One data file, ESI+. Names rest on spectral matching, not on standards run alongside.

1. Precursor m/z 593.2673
86.060, 130 (C4H8NO+); 173.093, 827 (C7H13N2O3+); 201.087, 847 (C8H13N2O4+); 202.089, 108; 231.134, 999 (C10H19N2O4+); 232.136, 194; 344.182, 748 (C15H26N3O6+); 345.184, 139; 431.215, 694 (C18H31N4O8+); 432.217, 154
-> Likely formula C24H40N4O13 ([M+H]+, ion C24H41N4O13+). Observed at 0.5 min.
Possible structures for C24H40N4O13 [M+H]+ (probability): CC(C)C(NC(=O)C1CC(O)CN1C(=O)C1CC(O)CN1C(=O)C(N)COC1OC(CO)C(O)C(O)C1O)C(=O)O (in silico), p=0.14 | none of these, p=0.86

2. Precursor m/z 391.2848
145.102, 644 (C11H13+); 149.133, 245 (C11H17+); 199.149, 250 (C15H19+); 201.164, 192 (C15H21+); 213.164, 187 (C16H21+); 215.180, 231 (C16H23+); 309.258, 999 (C23H33+ loss of CH6O4); 310.262, 221; 337.253, 222 (C24H33O+ loss of 3 H2O); 355.264, 463 (C24H35O2+ loss of 2 H2O)
-> [M+H]+ of 12-Ketolithocholic acid (C24H38O4); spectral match. CC(CCC(=O)O)C1CCC2C3CCC4CC(O)CCC4(C)C3CC(=O)C12C. Observed at 5.7 min.

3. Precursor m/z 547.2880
70.066, 138 (C4H8N+); 120.081, 302 (C8H10N+); 141.102, 429 (C7H13N2O+); 169.098, 659 (C8H13N2O2+); 175.087, 133 (C10H11N2O+); 189.123, 167 (C8H17N2O3+); 217.097, 130 (C12H13N2O2+); 234.124, 483 (C12H16N3O2+); 286.176, 999 (C13H24N3O4+); 287.180, 219
-> Likely formula C26H38N6O7 ([M+H]+, ion C26H39N6O7+). Observed at 3.4 min.
Possible structures for C26H38N6O7 [M+H]+ (probability): CC(NC(=O)C1CCCN1C(=O)C(Cc1ccccc1)NC(=O)C(N)CC(N)=O)C(=O)NC(C(=O)O)C(C)C (in silico), p=0.23 | none of these, p=0.77

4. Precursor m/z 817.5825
337.254, 69 (C24H33O+); 355.264, 999 (C24H35O2+); 356.267, 264; 357.271, 33; 371.260, 33; 373.274, 361 (C24H37O3+); 374.278, 104; 389.269, 35; 391.285, 35; 407.279, 23
-> Ion formula C48H81O10+; adduct and structure open. Observed at 4.7 min.
Possible structures for C24H40O5 [2M+H]+ (probability): cholic acid, CC(CCC(=O)O)C1CCC2C3C(O)CC4CC(O)CCC4(C)C3CC(O)C12C, p=0.30 | none of these, p=0.70

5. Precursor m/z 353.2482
143.086, 906 (C11H11+); 145.101, 851 (C11H13+); 157.102, 783 (C12H13+); 183.117, 586 (C14H15+); 209.133, 658 (C16H17+); 225.164, 552 (C17H21+); 235.149, 999 (C18H19+); 245.153, 604 (C16H21O2+); 253.159, 549 (C18H21O+); 297.185, 550 (C20H25O2+ loss of C4H8)
-> Ion formula C24H33O2+; adduct and structure open. May be an in-source fragment. Observed at 5.0 min.

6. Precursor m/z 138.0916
77.038, 335 (C6H5+ loss of C2H7NO); 91.055, 444 (C7H7+ loss of CH5NO); 93.070, 108 (C7H9+ loss of CH3NO); 95.050, 117 (C6H7O+ loss of C2H5N); 103.055, 999 (C8H7+ loss of H2O + NH3); 104.058, 78; 105.043, 65; 119.036, 93; 121.065, 472 (C8H9O+ loss of NH3); 122.067, 87
-> Level 3: C8H11NO | [M+H]+ | Tyramine or isomer | NCCc1ccc(O)cc1. Observed at 0.4 min.

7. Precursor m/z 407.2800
145.101, 286 (C11H13+); 159.117, 297 (C12H15+); 197.133, 442 (C15H17+); 213.164, 811 (C16H21+); 243.138, 380; 307.243, 771 (C23H31+); 325.253, 312 (C23H33O+ loss of CH6O4); 335.237, 377 (C24H31O+ loss of H8O4); 353.248, 999 (C24H33O2+ loss of 3 H2O); 354.251, 286
-> Level 2: 3-alpha-7-beta-12-keto | C24H38O5 | [M+H]+ | CC(CCC(=O)O)C1CCC2C3C(O)CC4CC(O)CCC4(C)C3CC(=O)C12C. Observed at 4.5 min.

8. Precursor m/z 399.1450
89.040, 44; 97.029, 331 (C5H5O2+); 102.055, 277 (C4H8NO2+); 136.062, 999 (C5H6N5+ protonated adenine); 137.061, 97; 190.029, 43; 250.094, 951 (C10H12N5O3+ (*CC1OC(n2cnc3c(N)ncnc32)C(O)C1O)); 251.095, 91; 298.091, 44
-> Putatively S-adenosyl-L-methionine (C15H22N6O5S, [M+H]+): C[S+](CCC(N)C(=O)[O-])CC1OC(n2cnc3c(N)ncnc32)C(O)C1O. Observed at 0.3 min.

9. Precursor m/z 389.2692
145.102, 225 (C11H13+); 157.101, 245 (C12H13+); 159.117, 289 (C12H15+); 199.148, 233 (C15H19+); 227.143, 331 (C16H19O+); 229.159, 223 (C16H21O+); 335.237, 516 (C24H31O+ loss of 3 H2O); 353.248, 999 (C24H33O2+ loss of 2 H2O); 354.251, 240; 371.258, 537 (C24H35O3+ loss of H2O)
-> Ion formula C24H37O4+; adduct and structure open. Observed at 4.7 min.

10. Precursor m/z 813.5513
245.154, 102 (C16H21O2+); 271.170, 174 (C18H23O2+); 335.238, 307 (C24H31O+); 336.240, 78; 353.248, 999 (C24H33O2+); 354.251, 269; 371.259, 459 (C24H35O3+); 372.262, 131; 389.269, 412 (C24H37O4+); 390.273, 123
-> Ion formula C48H77O10+; adduct and structure open. Observed at 5.0 min.

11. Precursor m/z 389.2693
133.101, 257 (C10H13+); 145.102, 276 (C11H13+); 159.118, 308 (C12H15+); 197.134, 572 (C15H17+); 199.148, 261 (C15H19+); 211.148, 335 (C16H19+); 243.139, 317 (C16H19O2+); 307.243, 476 (C23H31+ loss of CH6O4); 335.239, 360 (C24H31O+ loss of 3 H2O); 353.248, 999 (C24H33O2+ loss of 2 H2O)
-> Ion formula C24H37O4+; adduct and structure open. Class: Steroids and steroid derivatives. Observed at 4.5 min.
Possible structures (probability): 3-Dehydrocholic acid, CC(CCC(=O)O)C1CCC2C3C(O)CC4CC(=O)CCC4(C)C3CC(O)C12C as [M+H-H2O]+, p=0.15 | 3,12-Diketocholanic acid, CC(CCC(=O)O)C1CCC2C3CCC4CC(=O)CCC4(C)C3CC(=O)C12C as [M+H]+, p=0.07 | CC(CCC(=O)O)C1CCC2C3C(O)CC4(O)CC(O)CCC4(C)C3CC(O)C12C as [M+H-2H2O]+, p=0.05 | CC(CCC(=O)O)C1CCC2C3C(O)C(O)C4CC(O)CCC4(C)C3CC(O)C12C as [M+H-2H2O]+, p=0.04 | 1beta-Hydroxycholic acid, CC(CCC(=O)O)C1CCC2C3C(O)CC4CC(O)CC(O)C4(C)C3CC(O)C12C as [M+H-2H2O]+, p=0.04 | none of these, p=0.65

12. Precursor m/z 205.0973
115.054, 221 (C9H7+ loss of C2H6N2O2); 118.066, 975 (C8H8N+ (*c1c[nH]c2ccccc12)); 130.066, 233 (C9H8N+ indolylmethyl (quinolinium)); 132.081, 258 (C9H10N+ (*Cc1c[nH]c2ccccc12)); 142.066, 195 (C10H8N+ loss of CH5NO2); 143.073, 409 (C10H9N+•); 144.081, 401 (C10H10N+ loss of CH3NO2); 146.060, 999 (C9H8NO+ loss of C2H5NO); 159.092, 172 (C10H11N2+ tryptophan immonium); 170.060, 244 (C11H8NO+ loss of H2O + NH3)
-> C11H12N2O2, seen as [M+H]+. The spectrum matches Tryptophan, C(N)(Cc1c[nH]c2ccccc12)C(=O)O (MSI level 2). Observed at 1.3 min.

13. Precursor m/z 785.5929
135.117, 31; 321.258, 28; 339.269, 146 (C24H35O+); 340.272, 41; 355.264, 69 (C24H35O2+); 357.279, 999 (C24H37O2+); 358.283, 276; 359.286, 36; 373.274, 50 (C24H37O3+); 375.290, 80 (C24H39O3+)
-> Ion formula C48H81O8+; adduct and structure open. Observed at 5.7 min.
Possible structures for C24H40O4 [2M+H]+ (probability): Deoxycholic acid, CC(CCC(=O)O)C1CCC2C3CCC4CC(O)CCC4(C)C3CC(O)C12C, p=0.30 | ChenoDeoxyCholic acid, CC(CCC(=O)O)C1CCC2C3C(O)CC4CC(O)CCC4(C)C3CCC12C, p=0.13 | Hyodeoxycholic acid, CC(CCC(=O)O)C1CCC2C3CC(O)C4CC(O)CCC4(C)C3CCC12C, p=0.05 | CC(CCC(=O)O)C1CCC2C3CCC4CC(O)CCC4(C)C3C(O)CC12C, p=0.04 | 1beta,3alpha-Dihydroxy-5beta-cholan-24-oic Acid, CC(CCC(=O)O)C1CCC2C3CCC4CC(O)CC(O)C4(C)C3CCC12C, p=0.03 | none of these, p=0.45

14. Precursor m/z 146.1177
60.082, 58; 72.081, 441 (C4H10N+ loss of C3H6O2); 84.082, 731 (C5H10N+ loss of C2H6O2); 84.960, 412; 86.097, 181 (C5H12N+ loss of C2H4O2); 87.044, 999 (C4H7O2+ loss of C3H9N); 88.047, 98; 112.112, 183; 144.101, 170; 146.118, 386 (C7H16NO2+ (precursor))
-> Ion formula C7H16NO2+; adduct and structure open. Observed at 0.2 min.

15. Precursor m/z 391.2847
147.117, 527 (C11H15+); 161.133, 480 (C12H17+); 199.148, 352 (C15H19+); 201.164, 402 (C15H21+); 213.164, 342 (C16H21+); 215.180, 599 (C16H23+); 309.258, 709 (C23H33+ loss of CH6O4); 327.268, 732 (C23H35O+ loss of CH2O2 + H2O); 337.253, 410 (C24H33O+ loss of 3 H2O); 355.264, 999 (C24H35O2+ loss of 2 H2O)
-> Neutral formula C24H38O4 ([M+H]+); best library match 12-Ketolithocholic acid, SMILES CC(CCC(=O)O)C1CCC2C3CCC4CC(O)CCC4(C)C3CC(=O)C12C. Observed at 5.5 min.

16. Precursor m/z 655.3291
142.052, 112 (C9H6N2+•); 215.104, 114 (C10H11N6+); 231.133, 563; 232.137, 130; 328.152, 249; 425.207, 154; 445.229, 135 (C19H33N4O8+); 558.276, 880 (C24H40N5O10+ loss of C5H7NO); 559.278, 237; 655.331, 999 (C29H47N6O11+ (precursor))
-> Likely formula C29H46N6O11 ([M+H]+, ion C29H47N6O11+). Observed at 1.4 min.
Possible structures for C29H46N6O11 [M+H]+ (probability): CC(C)C(NC(=O)C1CC(O)CN1C(=O)C(NC(=O)C1CC(O)CN1C(=O)C1CC(O)CN1C(=O)C1CCCN1)C(C)O)C(=O)O (in silico), p=0.16 | none of these, p=0.84

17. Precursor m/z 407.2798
145.101, 250 (C11H13+); 159.118, 262 (C12H15+); 197.133, 399 (C15H17+); 213.164, 647 (C16H21+); 243.138, 341; 307.243, 733 (C23H31+); 325.253, 325 (C23H33O+ loss of CH6O4); 335.237, 345 (C24H31O+ loss of H8O4); 353.248, 999 (C24H33O2+ loss of 3 H2O); 354.251, 266
-> Level 2: 3-alpha-7-beta-12-keto | C24H38O5 | [M+H]+ | CC(CCC(=O)O)C1CCC2C3C(O)CC4CC(O)CCC4(C)C3CC(=O)C12C. Observed at 4.5 min.

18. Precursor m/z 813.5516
307.244, 92 (C23H31+); 335.238, 166 (C24H31O+); 353.249, 999 (C24H33O2+); 354.251, 269; 371.259, 529 (C24H35O3+); 372.263, 169; 389.270, 608 (C24H37O4+); 390.273, 149; 407.279, 278 (C24H39O5+); 408.283, 88
-> Ion formula C48H77O10+; adduct and structure open. Observed at 5.0 min.

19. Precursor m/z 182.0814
91.054, 999 (C7H7+ benzyl/tropylium); 92.057, 65; 95.049, 309 (C6H7O+ (*c1ccc(O)cc1)); 97.969, 52; 107.049, 169 (C7H7O+ hydroxybenzyl); 118.067, 53; 119.049, 492 (C8H7O+ loss of CH5NO2); 123.044, 389 (C7H7O2+ loss of C2H5NO); 136.077, 482 (C8H10NO+ tyrosine immonium); 147.043, 49 (C9H7O2+ loss of H2O + NH3)
-> Neutral formula C9H11NO3 ([M+H]+); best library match Tyrosine, SMILES NC(Cc1ccc(O)cc1)C(=O)O. Observed at 0.4 min.

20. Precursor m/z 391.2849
105.070, 308 (C8H9+); 107.087, 182; 119.085, 236 (C9H11+); 145.101, 342 (C11H13+); 157.103, 231; 159.117, 347 (C12H15+); 199.148, 411 (C15H19+); 213.166, 291; 337.253, 229 (C24H33O+ loss of 3 H2O); 355.264, 999 (C24H35O2+ loss of 2 H2O)
-> Likely formula C24H38O4 ([M+H]+, ion C24H39O4+). Observed at 4.1 min.
Possible structures (probability): CC(CCC(=O)O)C1CCC2C3CC(=O)C4CC(O)CCC4(C)C3CCC12C as [M+H]+, p=0.16 | 3beta,7beta-Dihydroxychol-5-en-24-oic Acid, CC(CCC(=O)O)C1CCC2C3C(O)C=C4CC(O)CCC4(C)C3CCC12C as [M+H]+, p=0.06 | Muricholic acid, CC(CCC(=O)O)C1CCC2C3C(O)C(O)C4CC(O)CCC4(C)C3CCC12C as [M+H-H2O]+, p=0.04 | 12alpha-hydroxy-3-oxo-5beta-cholan-24-oate, CC(CCC(=O)O)C1CCC2C3CCC4CC(=O)CCC4(C)C3CC(O)C12C as [M+H]+, p=0.04 | none of these, p=0.70

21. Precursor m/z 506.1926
119.074, 316 (C8H9N+•); 136.077, 379; 252.104, 173; 254.120, 358; 269.129, 698 (C16H17N2O2+); 270.131, 207; 298.107, 313 (C17H16NO4+); 315.133, 999 (C17H19N2O4+); 316.135, 232; 478.196, 162 (C26H28N3O6+ loss of CO)
-> Likely formula C27H27N3O7 ([M+H]+, ion C27H28N3O7+). Observed at 2.9 min.
Possible structures for C27H27N3O7 [M+H]+ (probability): NC1Cc2ccc(O)c(c2)Oc2ccc(cc2)CC(C(=O)O)NC(=O)C(Cc2ccc(O)cc2)NC1=O (in silico), p=0.14 | NC1Cc2ccc(cc2)Oc2cc(ccc2O)CC(C(=O)O)N=C(O)C(Cc2ccc(O)cc2)N=C1O (in silico), p=0.03 | none of these, p=0.83

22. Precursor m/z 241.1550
83.049, 40 (C5H7O+); 84.082, 148 (C5H10N+); 98.099, 32; 111.056, 107 (C5H7N2O+); 124.089, 33; 128.107, 105 (C7H14NO+); 136.075, 116 (C8H10NO+); 176.979, 36; 196.098, 197 (C10H14NO3+ loss of C2H7N); 241.155, 999 (C12H21N2O3+ (precursor))
-> Ion formula C12H21N2O3+; adduct and structure open. Observed at 0.5 min.

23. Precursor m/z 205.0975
115.054, 213 (C9H7+ loss of C2H6N2O2); 117.058, 136 (C8H7N+•); 118.066, 999 (C8H8N+ (*c1c[nH]c2ccccc12)); 130.065, 126 (C9H8N+ indolylmethyl (quinolinium)); 132.080, 243 (C9H10N+ (*Cc1c[nH]c2ccccc12)); 142.065, 170 (C10H8N+ loss of CH5NO2); 143.073, 368 (C10H9N+•); 144.081, 335 (C10H10N+ loss of CH3NO2); 146.060, 809 (C9H8NO+ loss of C2H5NO); 170.060, 125 (C11H8NO+ loss of H2O + NH3)
-> C11H12N2O2, seen as [M+H]+. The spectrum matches Tryptophan, NC(Cc1c[nH]c2ccccc12)C(=O)O (MSI level 2). Observed at 1.4 min.

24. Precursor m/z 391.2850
119.086, 171 (C9H11+); 133.102, 198 (C10H13+); 145.101, 197 (C11H13+); 147.117, 241 (C11H15+); 159.117, 239 (C12H15+); 161.133, 238 (C12H17+); 213.164, 312 (C16H21+); 247.170, 150 (C16H23O2+); 355.263, 999 (C24H35O2+ loss of 2 H2O); 356.267, 227
-> Likely formula C24H38O4 ([M+H]+, ion C24H39O4+). Observed at 5.3 min.
Possible structures (probability): CC(CCC(=O)O)C1CCC2C3CC(=O)C4CC(O)CCC4(C)C3CCC12C as [M+H]+, p=0.16 | 3beta,7beta-Dihydroxychol-5-en-24-oic Acid, CC(CCC(=O)O)C1CCC2C3C(O)C=C4CC(O)CCC4(C)C3CCC12C as [M+H]+, p=0.06 | Muricholic acid, CC(CCC(=O)O)C1CCC2C3C(O)C(O)C4CC(O)CCC4(C)C3CCC12C as [M+H-H2O]+, p=0.04 | 12alpha-hydroxy-3-oxo-5beta-cholan-24-oate, CC(CCC(=O)O)C1CCC2C3CCC4CC(=O)CCC4(C)C3CC(O)C12C as [M+H]+, p=0.04 | none of these, p=0.70

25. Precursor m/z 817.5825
337.253, 66 (C24H33O+); 355.264, 999 (C24H35O2+); 356.267, 279; 357.271, 35; 373.274, 395 (C24H37O3+); 374.278, 114; 391.285, 37
-> Ion formula C48H81O10+; adduct and structure open. Class: Steroids and steroid derivatives. Observed at 4.6 min.
Possible structures for C24H40O5 [2M+H]+ (probability): cholic acid, CC(CCC(=O)O)C1CCC2C3C(O)CC4CC(O)CCC4(C)C3CC(O)C12C, p=0.30 | none of these, p=0.70

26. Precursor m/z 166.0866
77.041, 26; 79.055, 50 (C6H7+ (*c1ccccc1)); 84.960, 43; 91.055, 45 (C7H7+ benzyl/tropylium); 93.071, 59 (C7H9+ (*Cc1ccccc1)); 103.054, 841 (C8H7+ loss of CH5NO2); 104.058, 84; 119.071, 27; 120.081, 999 (C8H10N+ phenylalanine immonium); 121.084, 102
-> Putatively Phenylalanine (C9H11NO2, [M+H]+): c1ccccc1CC(N)C(=O)O. Observed at 0.6 min.

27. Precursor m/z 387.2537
155.085, 519 (C12H11+); 173.096, 389 (C12H13O+); 183.117, 542 (C14H15+); 197.131, 381; 210.141, 555 (C16H18+•); 211.148, 307; 311.201, 783 (C21H27O2+ loss of C3H8O2); 351.234, 284; 369.243, 999 (C24H33O3+ loss of H2O); 370.244, 219
-> Ion formula C24H35O4+; adduct and structure open. Observed at 5.4 min.
Possible structures (probability): 12alpha-hydroxy-3-oxochola-4,6-dien-24-oate, CC(CCC(=O)O)C1CCC2C3C=CC4=CC(=O)CCC4(C)C3CC(O)C12C as [M+H]+, p=0.30 | 7alpha,12alpha-dihydroxy-3-oxochol-4-en-24-oate, CC(CCC(=O)O)C1CCC2C3C(O)CC4=CC(=O)CCC4(C)C3CC(O)C12C as [M+H-H2O]+, p=0.05 | none of these, p=0.65

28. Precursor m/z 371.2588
119.085, 509 (C9H11+); 133.101, 532 (C10H13+); 145.100, 628; 147.118, 580 (C11H15+); 159.117, 605 (C12H15+); 199.148, 522 (C15H19+); 211.150, 503; 335.238, 811 (C24H31O+ loss of 2 H2O); 353.249, 999 (C24H33O2+ loss of H2O); 371.258, 476 (C24H35O3+ (precursor))
-> Ion formula C24H35O3+; adduct and structure open. May be an in-source fragment. Observed at 5.0 min.

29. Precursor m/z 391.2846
133.102, 121 (C10H13+); 145.102, 166 (C11H13+); 147.117, 198 (C11H15+); 159.117, 166 (C12H15+); 161.133, 124 (C12H17+); 199.149, 130 (C15H19+); 213.164, 257 (C16H21+); 337.254, 207 (C24H33O+ loss of 3 H2O); 355.264, 999 (C24H35O2+ loss of 2 H2O); 356.267, 246
-> Ion formula C24H39O4+; adduct and structure open. Observed at 4.7 min.

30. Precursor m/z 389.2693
133.102, 266 (C10H13+); 145.102, 285 (C11H13+); 157.102, 293 (C12H13+); 197.133, 301 (C15H17+); 227.144, 309 (C16H19O+); 245.154, 278 (C16H21O2+); 317.227, 364 (C24H29+ loss of H8O4); 335.238, 854 (C24H31O+ loss of 3 H2O); 353.248, 999 (C24H33O2+ loss of 2 H2O); 371.259, 274 (C24H35O3+ loss of H2O)
-> Ion formula C24H37O4+; adduct and structure open. Class: Steroids and steroid derivatives. Observed at 5.0 min.

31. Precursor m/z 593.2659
86.060, 183 (C4H8NO+); 173.092, 610 (C7H13N2O3+); 201.087, 882 (C8H13N2O4+); 202.090, 104; 231.134, 999 (C10H19N2O4+); 232.138, 144; 344.182, 655 (C15H26N3O6+); 345.182, 134; 431.212, 757; 432.217, 159
-> Likely formula C24H40N4O13 ([M+H]+, ion C24H41N4O13+). Observed at 0.5 min.
Possible structures for C24H40N4O13 [M+H]+ (probability): CC(C)C(NC(=O)C1CC(O)CN1C(=O)C1CC(O)CN1C(=O)C(N)COC1OC(CO)C(O)C(O)C1O)C(=O)O (in silico), p=0.14 | none of these, p=0.86

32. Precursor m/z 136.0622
71.952, 30; 92.025, 203 (C4H2N3+ loss of CH4N2); 94.038, 60; 103.056, 64; 110.035, 84; 119.036, 999 (C5H3N4+ loss of NH3); 120.039, 77; 136.062, 470 (C5H6N5+ (precursor))
-> Ion formula C5H6N5+; adduct and structure open. May be an in-source fragment. Observed at 0.3 min.

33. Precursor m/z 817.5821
245.155, 29; 319.243, 21; 337.252, 62 (C24H33O+); 355.263, 999 (C24H35O2+); 356.267, 335; 357.275, 70; 358.275, 23; 373.275, 565 (C24H37O3+); 374.280, 171; 391.286, 35
-> Ion formula C48H81O10+; adduct and structure open. Observed at 5.3 min.
Possible structures for C24H40O5 [2M+H]+ (probability): cholic acid, CC(CCC(=O)O)C1CCC2C3C(O)CC4CC(O)CCC4(C)C3CC(O)C12C, p=0.30 | none of these, p=0.70

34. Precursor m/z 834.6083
337.251, 46; 355.264, 999 (C24H35O2+); 356.267, 196; 357.274, 38; 373.274, 839 (C24H37O3+); 374.279, 235; 391.283, 87 (C24H39O4+); 426.321, 204 (C24H44NO5+); 427.325, 63; 431.278, 355
-> Ion formula C48H84NO10+; adduct and structure open. Observed at 5.3 min.

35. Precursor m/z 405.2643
147.117, 499 (C11H15+); 159.117, 465 (C12H15+); 173.096, 928 (C12H13O+); 191.107, 586 (C12H15O2+); 227.143, 428 (C16H19O+); 323.238, 812 (C23H31O+ loss of CH6O4); 341.246, 463; 351.233, 831 (C24H31O2+ loss of 3 H2O); 369.242, 999 (C24H33O3+ loss of 2 H2O); 405.263, 536 (C24H37O5+ (precursor))
-> Likely formula C24H36O5 ([M+H]+, ion C24H37O5+). Observed at 4.6 min.
Possible structures for C24H36O5 [M+H]+ (probability): 2beta,3beta-Dihydroxy-6-oxo-5alpha-chol-7-en-24-oic acid, CC(CCC(=O)O)C1CCC2C3=CC(=O)C4CC(O)C(O)CC4(C)C3CCC21C, p=0.32 | 6,7-diketolithocholic acid, CC(CCC(=O)O)C1CCC2C3C(=O)C(=O)C4CC(O)CCC4(C)C3CCC12C, p=0.07 | none of these, p=0.61

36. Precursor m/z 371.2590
133.101, 207 (C10H13+); 145.100, 310; 159.117, 276 (C12H15+); 197.133, 498 (C15H17+); 211.149, 214 (C16H19+); 213.165, 192; 307.243, 544 (C23H31+ loss of CH2O2 + H2O); 353.248, 999 (C24H33O2+ loss of H2O); 354.253, 206; 371.258, 441 (C24H35O3+ (precursor))
-> Ion formula C24H35O3+; adduct and structure open. Class: Steroids and steroid derivatives. May be an in-source fragment. Observed at 4.5 min.

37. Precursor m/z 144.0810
91.055, 339 (C7H7+ loss of C3H3N); 103.055, 95 (C8H7+ loss of C2H3N); 115.055, 842 (C9H7+ loss of CH3N); 116.061, 230; 117.059, 543; 118.062, 98; 128.051, 65; 129.053, 64; 142.065, 295; 144.081, 999 (C10H10N+ (precursor))
-> Ion formula C10H10N+; adduct and structure open. Class: Indoles and derivatives. Observed at 1.7 min.

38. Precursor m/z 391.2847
133.102, 402 (C10H13+); 147.117, 707 (C11H15+); 161.133, 723 (C12H17+); 199.148, 474 (C15H19+); 201.164, 509 (C15H21+); 215.180, 699 (C16H23+); 309.259, 795 (C23H33+ loss of CH6O4); 327.268, 754 (C23H35O+ loss of CH2O2 + H2O); 337.253, 476 (C24H33O+ loss of 3 H2O); 355.263, 999 (C24H35O2+ loss of 2 H2O)
-> Level 2: 12-Ketolithocholic acid | C24H38O4 | [M+H]+ | CC(CCC(=O)O)C1CCC2C3CCC4CC(O)CCC4(C)C3CC(=O)C12C. Observed at 5.5 min.

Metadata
Organism: Acinonyx jubatus
Acquired on: maXis
Sample metadata: method: C18 positive ESI maXis; material: feces; time: Day 25; health: unhealthy
Dataset: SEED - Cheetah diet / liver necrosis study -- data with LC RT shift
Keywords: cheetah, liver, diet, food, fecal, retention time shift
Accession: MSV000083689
